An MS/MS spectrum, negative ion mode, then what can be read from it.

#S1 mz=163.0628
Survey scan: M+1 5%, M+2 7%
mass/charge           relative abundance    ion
41.0146               0.481
41.9986               0.296                 CNO-
43.9604               0.193
65.0150               0.216                 C3HN2-
82.0416               0.242                 C3H4N3-
91.9728               0.197
121.0426              0.216
121.0525              1.000                 C5H5N4-
163.0631              0.196                 C7H7N4O- (precursor)
Best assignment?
C7H7N4O-; most likely C7H8N4O as [M-H]-. No structure assigned. (p = 0.72). RT = 0.7 min CE 77.

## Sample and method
Organism: Escherichia coli
Mass spectrometer: Thermo Orbitrap Exploris 240
Dose: 4x MIC
Time: 4 h
Strain: clinical isolate
Material: bacterial cell pellet
Study: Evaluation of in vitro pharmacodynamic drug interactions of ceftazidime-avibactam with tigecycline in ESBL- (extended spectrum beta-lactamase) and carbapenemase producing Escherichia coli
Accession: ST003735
